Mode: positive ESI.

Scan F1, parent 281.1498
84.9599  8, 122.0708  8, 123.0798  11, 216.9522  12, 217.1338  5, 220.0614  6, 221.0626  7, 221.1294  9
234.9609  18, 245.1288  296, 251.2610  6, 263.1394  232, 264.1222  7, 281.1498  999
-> Ion formula C14H21N2O4+; adduct and structure open. Estimated probability 0.99. Observed at 2.0 min.
Chance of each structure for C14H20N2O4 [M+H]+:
- NCCCC(NC(Cc1ccccc1)C(=O)O)C(=O)O (0.16)
- 2,5-bis(propylamino)terephthalic acid, CCCNc1cc(C(=O)O)c(NCCC)cc1C(=O)O (0.09)
- something else (0.75)
Peak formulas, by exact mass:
- 281.1498 = C14H21N2O4+ precursor
- 263.1394 = C14H19N2O3+ (H2O lost)
- 245.1288 = C14H17N2O2+ (2 H2O lost)

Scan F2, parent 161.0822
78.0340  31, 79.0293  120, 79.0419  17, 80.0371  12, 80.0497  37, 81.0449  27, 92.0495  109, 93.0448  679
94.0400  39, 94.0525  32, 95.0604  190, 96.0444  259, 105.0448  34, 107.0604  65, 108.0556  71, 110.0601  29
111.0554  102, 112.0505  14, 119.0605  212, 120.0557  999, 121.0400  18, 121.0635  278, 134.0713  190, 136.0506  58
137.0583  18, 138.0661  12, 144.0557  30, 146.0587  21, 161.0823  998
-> Ion formula C8H9N4+; adduct and structure open. Estimated probability 1.00. Observed at 0.1 min.
Peak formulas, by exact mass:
- 161.0823 = C8H9N4+ precursor
- 134.0713 = C7H8N3+ (HCN lost)
- 121.0635 = C6H7N3+•
- 120.0557 = C6H6N3+ (C2H3N lost)
- 119.0605 = C7H7N2+ (CH2N2 lost)
- 108.0556 = C5H6N3+ (C3H3N lost)
- 107.0604 = C6H7N2+ (C2H2N2 lost)
- 95.0604 = C5H7N2+ (C3H2N2 lost)
- 93.0448 = C5H5N2+ (C3H4N2 lost)
- 92.0495 = C6H6N+ (C2H3N3 lost)
- 79.0293 = C4H3N2+ (C4H6N2 lost)

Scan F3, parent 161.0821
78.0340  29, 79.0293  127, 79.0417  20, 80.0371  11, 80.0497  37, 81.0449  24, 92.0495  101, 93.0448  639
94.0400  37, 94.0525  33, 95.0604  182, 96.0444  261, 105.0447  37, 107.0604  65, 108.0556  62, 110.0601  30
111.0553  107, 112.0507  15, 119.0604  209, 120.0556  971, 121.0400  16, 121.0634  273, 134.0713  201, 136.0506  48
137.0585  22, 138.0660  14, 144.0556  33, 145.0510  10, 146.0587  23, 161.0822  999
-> Ion formula C8H9N4+; adduct and structure open. Estimated probability 1.00. Observed at 0.4 min.
Peak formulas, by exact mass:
- 161.0822 = C8H9N4+ precursor
- 134.0713 = C7H8N3+ (HCN lost)
- 121.0634 = C6H7N3+•
- 120.0556 = C6H6N3+ (C2H3N lost)
- 119.0604 = C7H7N2+ (CH2N2 lost)
- 108.0556 = C5H6N3+ (C3H3N lost)
- 107.0604 = C6H7N2+ (C2H2N2 lost)
- 95.0604 = C5H7N2+ (C3H2N2 lost)
- 93.0448 = C5H5N2+ (C3H4N2 lost)
- 92.0495 = C6H6N+ (C2H3N3 lost)
- 79.0293 = C4H3N2+ (C4H6N2 lost)

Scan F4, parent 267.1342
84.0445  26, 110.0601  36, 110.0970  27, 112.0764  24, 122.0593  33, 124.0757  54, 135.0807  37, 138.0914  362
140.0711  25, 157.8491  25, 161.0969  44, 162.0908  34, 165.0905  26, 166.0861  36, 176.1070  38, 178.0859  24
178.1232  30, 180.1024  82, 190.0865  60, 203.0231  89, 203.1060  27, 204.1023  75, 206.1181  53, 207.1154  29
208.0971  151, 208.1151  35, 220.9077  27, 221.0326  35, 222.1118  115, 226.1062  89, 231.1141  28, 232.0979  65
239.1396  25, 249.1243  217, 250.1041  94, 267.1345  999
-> Ion formula C13H19N2O4+; adduct and structure open. Estimated probability 0.97. Observed at 2.3 min.
Peak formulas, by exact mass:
- 267.1345 = C13H19N2O4+ precursor
- 249.1243 = C13H17N2O3+ (H2O lost)
- 239.1396 = C12H19N2O3+ (CO lost)
- 232.0979 = C13H14NO3+ (H2O + NH3 lost)
- 222.1118 = C12H16NO3+ (CH3NO lost)
- 208.0971 = C11H14NO3+ (C2H5NO lost)
- 206.1181 = C12H16NO2+ (CH3NO2 lost)
- 204.1023 = C12H14NO2+ (CH5NO2 lost)
- 190.0865 = C11H12NO2+ (C2H7NO2 lost)
- 180.1024 = C10H14NO2+ (C3H5NO2 lost)
- 178.1232 = C11H16NO+ (C2H3NO3 lost)
- 178.0859 = C10H12NO2+ (C3H7NO2 lost)
- 176.1070 = C11H14NO+ (C2H5NO3 lost)
- 166.0861 = C9H12NO2+
- 165.0905 = C10H13O2+
- 162.0908 = C10H12NO+
- 161.0969 = C11H13O+
- 140.0711 = C7H10NO2+
- 138.0914 = C8H12NO+
- 135.0807 = C9H11O+
- 124.0757 = C7H10NO+
- 122.0593 = C7H8NO+
- 112.0764 = C6H10NO+
- 110.0970 = C7H12N+
- 110.0601 = C6H8NO+
- 84.0445 = C4H6NO+

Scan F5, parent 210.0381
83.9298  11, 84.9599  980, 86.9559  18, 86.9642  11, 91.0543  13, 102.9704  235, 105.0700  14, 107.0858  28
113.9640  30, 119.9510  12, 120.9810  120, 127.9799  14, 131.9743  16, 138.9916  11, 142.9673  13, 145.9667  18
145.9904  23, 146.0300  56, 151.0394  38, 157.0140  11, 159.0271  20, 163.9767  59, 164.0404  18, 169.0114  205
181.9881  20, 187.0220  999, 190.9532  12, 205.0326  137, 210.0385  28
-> Unknown. Observed at 0.7 min.

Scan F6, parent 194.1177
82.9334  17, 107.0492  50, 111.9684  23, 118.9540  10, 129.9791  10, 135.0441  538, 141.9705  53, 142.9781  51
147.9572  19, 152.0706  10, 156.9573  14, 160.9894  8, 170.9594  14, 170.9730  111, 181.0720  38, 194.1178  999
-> Ion formula C11H16NO2+; adduct and structure open. Estimated probability 0.99. Observed at 1.4 min.
Peak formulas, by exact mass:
- 194.1178 = C11H16NO2+ precursor
- 135.0441 = C8H7O2+ (C3H9N lost)
- 107.0492 = C7H7O+ (C4H9NO lost)

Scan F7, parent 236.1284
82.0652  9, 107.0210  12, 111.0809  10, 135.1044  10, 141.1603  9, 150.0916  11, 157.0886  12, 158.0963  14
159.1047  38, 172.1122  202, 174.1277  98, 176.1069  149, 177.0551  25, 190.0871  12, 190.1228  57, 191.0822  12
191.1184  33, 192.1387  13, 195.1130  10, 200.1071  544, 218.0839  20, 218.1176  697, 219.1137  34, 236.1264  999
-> Unknown. Observed at 2.3 min.

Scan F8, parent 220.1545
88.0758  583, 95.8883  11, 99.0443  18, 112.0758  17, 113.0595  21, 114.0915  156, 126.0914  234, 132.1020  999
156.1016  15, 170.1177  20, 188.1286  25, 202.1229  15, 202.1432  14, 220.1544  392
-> Ion formula C10H22NO4+; adduct and structure open. Estimated probability 1.00. Observed at 1.4 min.
Peak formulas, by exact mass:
- 220.1544 = C10H22NO4+ precursor
- 132.1020 = C6H14NO2+ (C4H8O2 lost)
- 126.0914 = C7H12NO+ (C3H10O3 lost)
- 114.0915 = C6H12NO+
- 88.0758 = C4H10NO+

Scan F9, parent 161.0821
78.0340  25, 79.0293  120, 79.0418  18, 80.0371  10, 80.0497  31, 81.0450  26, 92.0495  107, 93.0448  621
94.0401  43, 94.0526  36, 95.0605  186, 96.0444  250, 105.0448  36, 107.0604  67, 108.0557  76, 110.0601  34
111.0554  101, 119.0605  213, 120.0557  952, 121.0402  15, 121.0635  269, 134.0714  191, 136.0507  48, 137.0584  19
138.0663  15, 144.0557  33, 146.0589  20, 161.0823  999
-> Ion formula C8H9N4+; adduct and structure open. Estimated probability 1.00. Observed at 0.2 min.
Peak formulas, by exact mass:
- 161.0823 = C8H9N4+ precursor
- 134.0714 = C7H8N3+ (HCN lost)
- 121.0635 = C6H7N3+•
- 120.0557 = C6H6N3+ (C2H3N lost)
- 119.0605 = C7H7N2+ (CH2N2 lost)
- 108.0557 = C5H6N3+ (C3H3N lost)
- 107.0604 = C6H7N2+ (C2H2N2 lost)
- 95.0605 = C5H7N2+ (C3H2N2 lost)
- 94.0401 = C4H4N3+ (C4H5N lost)
- 93.0448 = C5H5N2+ (C3H4N2 lost)
- 92.0495 = C6H6N+ (C2H3N3 lost)
- 79.0293 = C4H3N2+ (C4H6N2 lost)

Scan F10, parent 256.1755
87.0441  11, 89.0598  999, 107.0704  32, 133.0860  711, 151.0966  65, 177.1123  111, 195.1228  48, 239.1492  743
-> Best structure, with high confidence: pentaethylene glycol, OCCOCCOCCOCCOCCO (C10H22O6, [M+NH4]+). Class: Organooxygen compounds. Estimated probability 0.91. Observed at 2.4 min.
Chance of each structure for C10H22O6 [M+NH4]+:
- pentaethylene glycol, OCCOCCOCCOCCOCCO (0.91)
- something else (0.09)
Peak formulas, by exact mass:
- 239.1492 = C10H23O6+ (NH3 lost)
- 195.1228 = C8H19O5+ (*OCCOCCOCCOCCO)
- 177.1123 = C8H17O4+ (*CCOCCOCCOCCO)
- 151.0966 = C6H15O4+ (*OCCOCCOCCO)
- 133.0860 = C6H13O3+ (*CCOCCOCCO)
- 89.0598 = C4H9O2+ (*CCOCCO)

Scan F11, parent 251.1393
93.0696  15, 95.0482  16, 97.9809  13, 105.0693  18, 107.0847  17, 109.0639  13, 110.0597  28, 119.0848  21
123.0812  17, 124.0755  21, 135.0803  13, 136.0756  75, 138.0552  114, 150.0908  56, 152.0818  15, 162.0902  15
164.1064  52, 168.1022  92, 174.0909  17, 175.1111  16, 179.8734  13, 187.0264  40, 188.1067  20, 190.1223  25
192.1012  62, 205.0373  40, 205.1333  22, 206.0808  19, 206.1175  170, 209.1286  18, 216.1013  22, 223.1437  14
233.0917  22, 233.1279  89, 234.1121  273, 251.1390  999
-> Ion formula C13H19N2O3+; adduct and structure open. Estimated probability 0.99. Observed at 2.3 min.
Peak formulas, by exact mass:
- 251.1390 = C13H19N2O3+ precursor
- 234.1121 = C13H16NO3+ (NH3 lost)
- 233.1279 = C13H17N2O2+ (H2O lost)
- 223.1437 = C12H19N2O2+ (CO lost)
- 216.1013 = C13H14NO2+ (H2O + NH3 lost)
- 209.1286 = C11H17N2O2+ (C2H2O lost)
- 206.1175 = C12H16NO2+ (CH3NO lost)
- 206.0808 = C11H12NO3+ (C2H7N lost)
- 205.1333 = C12H17N2O+ (CH2O2 lost)
- 192.1012 = C11H14NO2+ (C2H5NO lost)
- 190.1223 = C12H16NO+ (CH3NO2 lost)
- 188.1067 = C12H14NO+ (CH5NO2 lost)
- 175.1111 = C12H15O+ (CH4N2O2 lost)
- 174.0909 = C11H12NO+ (C2H7NO2 lost)
- 168.1022 = C9H14NO2+ (C4H5NO lost)
- 164.1064 = C10H14NO+ (C3H5NO2 lost)
- 150.0908 = C9H12NO+
- 138.0552 = C7H8NO2+
- 136.0756 = C8H10NO+
- 135.0803 = C9H11O+
- 124.0755 = C7H10NO+
- 123.0812 = C8H11O+
- 119.0848 = C9H11+
- 110.0597 = C6H8NO+
- 107.0847 = C8H11+
- 105.0693 = C8H9+
- 93.0696 = C7H9+

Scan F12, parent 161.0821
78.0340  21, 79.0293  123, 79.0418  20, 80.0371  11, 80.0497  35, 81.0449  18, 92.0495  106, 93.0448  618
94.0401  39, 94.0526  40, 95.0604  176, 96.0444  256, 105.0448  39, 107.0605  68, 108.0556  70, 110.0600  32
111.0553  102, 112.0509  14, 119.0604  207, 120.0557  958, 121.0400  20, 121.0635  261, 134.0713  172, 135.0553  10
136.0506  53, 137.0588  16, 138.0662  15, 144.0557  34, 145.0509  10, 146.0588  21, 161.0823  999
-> Ion formula C8H9N4+; adduct and structure open. Estimated probability 1.00. Observed at 0.0 min.
Peak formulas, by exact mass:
- 161.0823 = C8H9N4+ precursor
- 134.0713 = C7H8N3+ (HCN lost)
- 121.0635 = C6H7N3+•
- 120.0557 = C6H6N3+ (C2H3N lost)
- 119.0604 = C7H7N2+ (CH2N2 lost)
- 108.0556 = C5H6N3+ (C3H3N lost)
- 107.0605 = C6H7N2+ (C2H2N2 lost)
- 105.0448 = C6H5N2+ (C2H4N2 lost)
- 95.0604 = C5H7N2+ (C3H2N2 lost)
- 94.0401 = C4H4N3+ (C4H5N lost)
- 93.0448 = C5H5N2+ (C3H4N2 lost)
- 92.0495 = C6H6N+ (C2H3N3 lost)
- 79.0293 = C4H3N2+ (C4H6N2 lost)

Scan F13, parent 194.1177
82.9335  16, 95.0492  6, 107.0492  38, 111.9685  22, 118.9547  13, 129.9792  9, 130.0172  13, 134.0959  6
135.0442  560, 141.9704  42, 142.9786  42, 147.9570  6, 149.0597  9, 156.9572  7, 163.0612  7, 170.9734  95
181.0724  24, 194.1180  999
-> Ion formula C11H16NO2+; adduct and structure open. Estimated probability 0.99. Observed at 1.3 min.
Peak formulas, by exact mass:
- 194.1180 = C11H16NO2+ precursor
- 135.0442 = C8H7O2+ (C3H9N lost)
- 107.0492 = C7H7O+ (C4H9NO lost)

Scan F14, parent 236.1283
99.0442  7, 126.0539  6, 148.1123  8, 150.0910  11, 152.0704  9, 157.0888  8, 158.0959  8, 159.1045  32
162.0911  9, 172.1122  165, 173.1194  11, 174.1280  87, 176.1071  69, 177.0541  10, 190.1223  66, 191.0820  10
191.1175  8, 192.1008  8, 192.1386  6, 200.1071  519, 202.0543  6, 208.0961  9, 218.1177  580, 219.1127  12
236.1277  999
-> C13H18NO3+; most likely C13H17NO3 as [M+H]+. No structure assigned. Estimated probability 0.92. Observed at 2.4 min.
Chance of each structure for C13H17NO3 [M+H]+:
- Virosine B, O=C1C=C2CC3C(O)CC2(O1)C1CCCCN31 (0.08)
- O=C1C=C2CC(O)C3CC2(O1)C1CCCCN31 (0.04)
- something else (0.88)
Peak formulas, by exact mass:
- 236.1277 = C13H18NO3+ precursor
- 218.1177 = C13H16NO2+ (H2O lost)
- 200.1071 = C13H14NO+ (2 H2O lost)
- 190.1223 = C12H16NO+ (CH2O2 lost)
- 176.1071 = C11H14NO+ (C2H4O2 lost)
- 174.1280 = C12H16N+ (CH2O3 lost)
- 172.1122 = C12H14N+ (CH2O2 + H2O lost)

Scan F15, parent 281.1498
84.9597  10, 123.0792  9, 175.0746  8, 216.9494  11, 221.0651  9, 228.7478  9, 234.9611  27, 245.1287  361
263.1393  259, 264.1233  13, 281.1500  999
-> Ion formula C14H21N2O4+; adduct and structure open. Estimated probability 0.99. Observed at 1.9 min.
Chance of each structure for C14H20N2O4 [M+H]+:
- NCCCC(NC(Cc1ccccc1)C(=O)O)C(=O)O (0.16)
- 2,5-bis(propylamino)terephthalic acid, CCCNc1cc(C(=O)O)c(NCCC)cc1C(=O)O (0.09)
- something else (0.75)
Peak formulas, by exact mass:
- 281.1500 = C14H21N2O4+ precursor
- 263.1393 = C14H19N2O3+ (H2O lost)
- 245.1287 = C14H17N2O2+ (2 H2O lost)

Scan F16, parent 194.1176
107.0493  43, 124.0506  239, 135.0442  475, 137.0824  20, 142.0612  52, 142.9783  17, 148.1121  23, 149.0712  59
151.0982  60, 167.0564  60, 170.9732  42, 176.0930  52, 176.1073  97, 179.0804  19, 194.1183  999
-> C11H16NO2+; most likely C11H15NO2 as [M+H]+. No structure assigned. Estimated probability 0.99. Observed at 2.4 min.
Chance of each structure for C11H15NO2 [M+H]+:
- 2-phenyl-2-(propylamino)acetic acid, CCCNC(C(=O)O)c1ccccc1 (0.38)
- something else (0.62)
Peak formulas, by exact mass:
- 194.1183 = C11H16NO2+ precursor
- 176.1073 = C11H14NO+ (H2O lost)
- 148.1121 = C10H14N+ (CH2O2 lost)
- 135.0442 = C8H7O2+ (C3H9N lost)
- 107.0493 = C7H7O+ (C4H9NO lost)

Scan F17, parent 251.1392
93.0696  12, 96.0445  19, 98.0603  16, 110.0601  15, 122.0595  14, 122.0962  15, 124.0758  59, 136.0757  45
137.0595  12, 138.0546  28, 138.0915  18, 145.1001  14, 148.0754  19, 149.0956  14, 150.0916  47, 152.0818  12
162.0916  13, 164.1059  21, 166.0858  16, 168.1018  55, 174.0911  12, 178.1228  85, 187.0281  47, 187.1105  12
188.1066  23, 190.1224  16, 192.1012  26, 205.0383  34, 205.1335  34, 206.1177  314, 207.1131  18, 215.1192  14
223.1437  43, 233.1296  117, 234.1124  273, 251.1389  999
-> Ion formula C13H19N2O3+; adduct and structure open. Estimated probability 1.00. Observed at 2.4 min.
Peak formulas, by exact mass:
- 251.1389 = C13H19N2O3+ precursor
- 234.1124 = C13H16NO3+ (NH3 lost)
- 233.1296 = C13H17N2O2+ (H2O lost)
- 223.1437 = C12H19N2O2+ (CO lost)
- 207.1131 = C11H15N2O2+ (C2H4O lost)
- 206.1177 = C12H16NO2+ (CH3NO lost)
- 205.1335 = C12H17N2O+ (CH2O2 lost)
- 192.1012 = C11H14NO2+ (C2H5NO lost)
- 190.1224 = C12H16NO+ (CH3NO2 lost)
- 188.1066 = C12H14NO+ (CH5NO2 lost)
- 178.1228 = C11H16NO+ (C2H3NO2 lost)
- 168.1018 = C9H14NO2+ (C4H5NO lost)
- 166.0858 = C9H12NO2+ (C4H7NO lost)
- 162.0916 = C10H12NO+ (C3H7NO2 lost)
- 150.0916 = C9H12NO+
- 149.0956 = C10H13O+
- 148.0754 = C9H10NO+
- 138.0915 = C8H12NO+
- 138.0546 = C7H8NO2+
- 136.0757 = C8H10NO+
- 124.0758 = C7H10NO+
- 122.0962 = C8H12N+
- 122.0595 = C7H8NO+
- 110.0601 = C6H8NO+
- 98.0603 = C5H8NO+
- 96.0445 = C5H6NO+

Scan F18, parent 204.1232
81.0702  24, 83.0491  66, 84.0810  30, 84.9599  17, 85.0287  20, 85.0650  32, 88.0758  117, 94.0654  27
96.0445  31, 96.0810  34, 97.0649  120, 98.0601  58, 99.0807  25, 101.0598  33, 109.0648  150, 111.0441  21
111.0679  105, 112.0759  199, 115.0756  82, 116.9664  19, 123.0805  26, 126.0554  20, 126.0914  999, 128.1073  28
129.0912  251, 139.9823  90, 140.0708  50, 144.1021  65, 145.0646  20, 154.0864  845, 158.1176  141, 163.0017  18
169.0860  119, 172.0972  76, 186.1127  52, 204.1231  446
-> Ion formula C9H18NO4+; adduct and structure open. Estimated probability 1.00. Observed at 2.3 min.
Peak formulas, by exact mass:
- 204.1231 = C9H18NO4+ precursor
- 186.1127 = C9H16NO3+ (H2O lost)
- 172.0972 = C8H14NO3+ (CH4O lost)
- 169.0860 = C9H13O3+ (H2O + NH3 lost)
- 158.1176 = C8H16NO2+ (CH2O2 lost)
- 154.0864 = C8H12NO2+ (CH6O2 lost)
- 144.1021 = C7H14NO2+ (C2H4O2 lost)
- 140.0708 = C7H10NO2+ (C2H8O2 lost)
- 129.0912 = C7H13O2+ (C2H5NO2 lost)
- 126.0914 = C7H12NO+ (C2H6O3 lost)
- 115.0756 = C6H11O2+ (C3H7NO2 lost)
- 112.0759 = C6H10NO+ (C3H8O3 lost)
- 109.0648 = C7H9O+ (C2H9NO3 lost)
- 98.0601 = C5H8NO+
- 97.0649 = C6H9O+
- 88.0758 = C4H10NO+
- 83.0491 = C5H7O+

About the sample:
Source given for the study: environmental samples
Mass spectrometer: Q Exactive
Run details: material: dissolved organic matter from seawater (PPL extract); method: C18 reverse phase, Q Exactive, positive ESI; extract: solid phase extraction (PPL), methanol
Title: Lab ETNP 2017 and 2018
Tags: DOM, marine metabolomes
